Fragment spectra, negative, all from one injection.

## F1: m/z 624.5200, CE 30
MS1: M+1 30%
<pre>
(579.516 131)
(578.515 999) <C36H68NO4- (CH2O2 lost)>
(548.501 202)
(546.482 74)
(530.493 109) <C35H64NO2- (C2H6O4 lost)>
(448.347 45)
(381.082 49)
(339.323 58)
(338.273 53)
(322.275 489) <C20H36NO2->
(320.258 50)
(296.259 98) <C18H34NO2->
(263.238 79) <C18H31O->
(237.223 56) <C16H29O->
(152.996 109)
(116.928 158)
</pre>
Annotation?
The ion is C37H70NO6-. Estimated probability 0.97. RT 6.3 min.

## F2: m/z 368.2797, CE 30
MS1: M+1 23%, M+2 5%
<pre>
(368.279 423) <precursor>
(338.269 999) <C20H36NO3- (CH2O lost)>
(320.259 389) <C20H34NO2- (CH4O2 lost)>
(306.280 326) <C20H36NO- (CH2O3 lost)>
(294.280 180) <C19H36NO- (C2H2O3 lost)>
(263.237 95) <C18H31O- (C3H7NO3 lost)>
(104.035 187) <C3H6NO3->
(74.025 325) <C2H4NO2->
(60.993 23)
</pre>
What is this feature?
Likely formula C21H39NO4 ([M-H]-, ion C21H38NO4-). Class: Carboxylic acids and derivatives. Estimated probability 1.00. RT 6.3 min.

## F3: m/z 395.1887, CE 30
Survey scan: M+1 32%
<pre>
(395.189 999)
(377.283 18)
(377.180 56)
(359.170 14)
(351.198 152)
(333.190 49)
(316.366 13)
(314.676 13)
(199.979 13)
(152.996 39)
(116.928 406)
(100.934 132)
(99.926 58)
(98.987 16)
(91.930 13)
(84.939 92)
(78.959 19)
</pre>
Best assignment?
Unassigned. RT 6.3 min.

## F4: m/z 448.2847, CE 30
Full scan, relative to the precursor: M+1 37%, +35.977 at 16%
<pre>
(448.284 463) <precursor>
(226.008 29)
(225.007 45)
(174.092 24)
(164.071 999) <C9H10NO2->
(147.045 145) <C9H7O2->
(91.055 116) <C7H7->
(58.030 101) <C2H4NO->
</pre>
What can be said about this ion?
The ion is C29H38NO3-. Class: Carboxylic acids and derivatives. Estimated probability 0.99. RT 6.3 min.

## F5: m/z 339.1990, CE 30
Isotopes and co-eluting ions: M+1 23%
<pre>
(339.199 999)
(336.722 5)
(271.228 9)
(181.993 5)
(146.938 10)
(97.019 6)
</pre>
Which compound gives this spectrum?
Not annotated. RT 6.3 min.

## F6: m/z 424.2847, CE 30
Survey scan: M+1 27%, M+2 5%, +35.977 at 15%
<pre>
(424.285 770) <precursor>
(380.294 57) <C26H38NO- (CO2 lost)>
(288.232 59) <C19H30NO- (C8H8O2 lost)>
(276.233 20)
(164.071 999) <C9H10NO2->
(147.045 168) <C9H7O2->
(91.055 175) <C7H7->
(58.030 43) <C2H4NO->
</pre>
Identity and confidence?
The ion is C27H38NO3-. Estimated probability 1.00. RT 6.3 min.

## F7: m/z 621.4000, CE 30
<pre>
(621.400 999) <precursor>
(603.398 64)
(445.368 298) <C29H49O3- (C6H8O6 lost)>
(175.024 179) <C6H7O6->
(163.076 93) <C10H11O2->
(162.839 112)
(157.014 37) <C6H5O5->
(129.019 39) <C5H5O4->
(117.019 54) <C4H5O4->
(116.928 75)
(113.024 563) <C5H5O3->
(103.003 44) <C3H3O4->
(100.934 38)
(99.009 81) <C4H3O3->
(85.029 125) <C4H5O2->
(75.009 109) <C2H3O3->
(71.014 41) <C3H3O2->
(69.046 39)
</pre>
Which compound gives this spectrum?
The ion is C35H57O9-. Estimated probability 1.00. RT 6.4 min.

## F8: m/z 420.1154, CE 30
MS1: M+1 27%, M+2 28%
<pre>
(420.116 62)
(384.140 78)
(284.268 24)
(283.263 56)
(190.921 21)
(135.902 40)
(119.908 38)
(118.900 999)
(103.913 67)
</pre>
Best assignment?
No confident match or formula. RT 6.4 min.

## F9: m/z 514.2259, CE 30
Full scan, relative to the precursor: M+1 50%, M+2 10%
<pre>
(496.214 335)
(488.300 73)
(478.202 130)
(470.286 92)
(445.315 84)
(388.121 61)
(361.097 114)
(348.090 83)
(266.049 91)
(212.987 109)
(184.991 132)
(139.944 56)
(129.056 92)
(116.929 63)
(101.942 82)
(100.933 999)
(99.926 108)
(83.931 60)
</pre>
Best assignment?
Not annotated. RT 6.4 min.

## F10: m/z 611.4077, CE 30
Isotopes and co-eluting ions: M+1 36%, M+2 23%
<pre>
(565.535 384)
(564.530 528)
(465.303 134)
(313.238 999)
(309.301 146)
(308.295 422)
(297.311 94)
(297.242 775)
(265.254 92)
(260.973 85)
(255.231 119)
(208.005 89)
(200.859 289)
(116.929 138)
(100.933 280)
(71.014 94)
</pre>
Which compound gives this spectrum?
Not annotated. RT 6.4 min.

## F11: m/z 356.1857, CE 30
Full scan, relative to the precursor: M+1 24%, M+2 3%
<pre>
(356.186 999) <precursor>
(194.082 66) <C10H12NO3- (C11H14O lost)>
(149.097 12) <C10H13O->
</pre>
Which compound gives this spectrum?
Likely formula C21H27NO4 ([M-H]-, ion C21H26NO4-). Class: Benzene and substituted derivatives. Estimated probability 0.99. RT 6.4 min.

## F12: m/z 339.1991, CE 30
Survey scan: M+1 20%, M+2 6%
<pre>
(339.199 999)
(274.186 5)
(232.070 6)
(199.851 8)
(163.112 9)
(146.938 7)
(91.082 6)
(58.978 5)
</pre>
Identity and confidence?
Unassigned. RT 6.4 min.

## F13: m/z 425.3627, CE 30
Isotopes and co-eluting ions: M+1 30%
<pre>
(390.301 78)
(384.358 41)
(383.352 999) <C24H47O3- (C2H2O lost)>
(369.337 23)
(365.342 442) <C24H45O2- (C2H4O2 lost)>
(351.327 24)
(165.074 75)
(164.071 135)
(147.045 24)
(116.071 233)
(91.055 32)
(59.014 159) <C2H3O2->
</pre>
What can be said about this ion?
The ion is C26H49O4-. Class: Fatty Acyls. Estimated probability 1.00. RT 6.4 min.

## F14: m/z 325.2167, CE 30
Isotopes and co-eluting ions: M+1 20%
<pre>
(325.217 999) <precursor>
(205.160 29) <C14H21O- (C8H8O lost)>
(163.113 80) <C11H15O- (C11H14O lost)>
(149.097 68) <C10H13O- (C12H16O lost)>
(107.050 27) <C7H7O->
</pre>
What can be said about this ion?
Likely formula C22H30O2 ([M-H]-, ion C22H29O2-). Class: Benzene and substituted derivatives. Estimated probability 1.00. RT 6.4 min.
Chance of each structure for C22H30O2 [M-H]-: 15% Cc1cc(Cc2cc(C)cc(C(C)(C)C)c2O)c(O)c(C(C)C)c1; 6% 2,4-ditert-butyl-6-[(2-hydroxy-5-methylphenyl)methyl]phenol, Cc1ccc(O)c(Cc2cc(C(C)(C)C)cc(C(C)(C)C)c2O)c1; 3% 2,6-ditert-butyl-4-[(2-hydroxy-5-methylphenyl)methyl]phenol, Cc1ccc(O)c(Cc2cc(C(C)(C)C)c(O)c(C(C)(C)C)c2)c1; 76% none of these

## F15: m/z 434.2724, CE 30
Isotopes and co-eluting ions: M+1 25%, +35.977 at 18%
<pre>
(434.272 720) <precursor>
(386.269 271) <C24H36NO3- (CH4S lost)>
(342.279 56) <C23H36NO- (C2H4O2S lost)>
(328.263 90) <C22H34NO- (C3H6O2S lost)>
(285.221 22)
(259.243 52) <C19H31- (C6H9NO3S lost)>
(152.995 22)
(148.043 999) <C5H10NO2S->
(146.064 28)
(98.061 28)
</pre>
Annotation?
Likely formula C25H41NO3S ([M-H]-, ion C25H40NO3S-). Class: Carboxylic acids and derivatives. Estimated probability 0.98. RT 6.4 min.

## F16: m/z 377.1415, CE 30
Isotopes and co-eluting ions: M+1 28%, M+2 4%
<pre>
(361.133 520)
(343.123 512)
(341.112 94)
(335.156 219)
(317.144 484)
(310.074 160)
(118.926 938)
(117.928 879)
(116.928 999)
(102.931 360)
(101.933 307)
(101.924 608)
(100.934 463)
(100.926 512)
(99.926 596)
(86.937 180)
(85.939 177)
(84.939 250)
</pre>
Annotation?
Unassigned. RT 6.4 min.

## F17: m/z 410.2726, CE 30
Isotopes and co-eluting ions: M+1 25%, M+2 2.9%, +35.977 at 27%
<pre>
(410.272 999) <precursor>
(366.283 38) <C22H40NOS- (CO2 lost)>
(362.269 445) <C22H36NO3- (CH4S lost)>
(318.280 198) <C21H36NO- (C2H4O2S lost)>
(304.264 118) <C20H34NO- (C3H6O2S lost)>
(148.043 914) <C5H10NO2S->
</pre>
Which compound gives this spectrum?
The ion is C23H40NO3S-. Class: Carboxylic acids and derivatives. Estimated probability 0.99. RT 6.4 min.

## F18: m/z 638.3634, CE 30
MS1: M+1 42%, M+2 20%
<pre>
(638.365 239) <precursor>
(394.366 29)
(382.367 30)
(361.145 264)
(360.139 999)
(343.137 88) <C18H17F2N4O->
(342.128 95)
(316.150 24)
(277.217 173)
(267.232 23)
(114.934 25)
(100.934 42)
(99.926 174)
</pre>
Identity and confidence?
Level 4: C34H47F2N7O3 | [M-H]-. RT 6.4 min.

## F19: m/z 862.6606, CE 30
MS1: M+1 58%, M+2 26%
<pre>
(816.649 126)
(654.606 186)
(636.595 45)
(411.368 64)
(410.363 999) <C25H48NO3->
(410.276 54) <C19H40NO8->
(380.352 30)
(355.321 94) <C22H43O3->
(309.315 53)
(179.056 102) <C6H11O6->
(161.046 35)
(149.045 35)
(143.035 41) <C6H7O4->
(119.035 319) <C4H7O4->
(116.929 91)
(114.934 30)
(113.024 169) <C5H5O3->
(101.024 310) <C4H5O3->
</pre>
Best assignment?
[M+HCOO]- of HexCer 40:0;O4, C46H91NO10. Estimated probability 0.98. RT 6.5 min.

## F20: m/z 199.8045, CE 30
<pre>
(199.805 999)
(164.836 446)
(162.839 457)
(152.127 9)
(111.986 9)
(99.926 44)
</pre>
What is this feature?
Unknown. RT 6.5 min.

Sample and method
Species: Mus musculus
Acquired on: Thermo Orbitrap Exploris 120
Sample: strain: C57BL/6J; dose: 12 mg/kg; material: ileal contents; time: 8 weeks; extract: 80% methanol-water; treatment: sodium fluoride (gavage)
Dataset: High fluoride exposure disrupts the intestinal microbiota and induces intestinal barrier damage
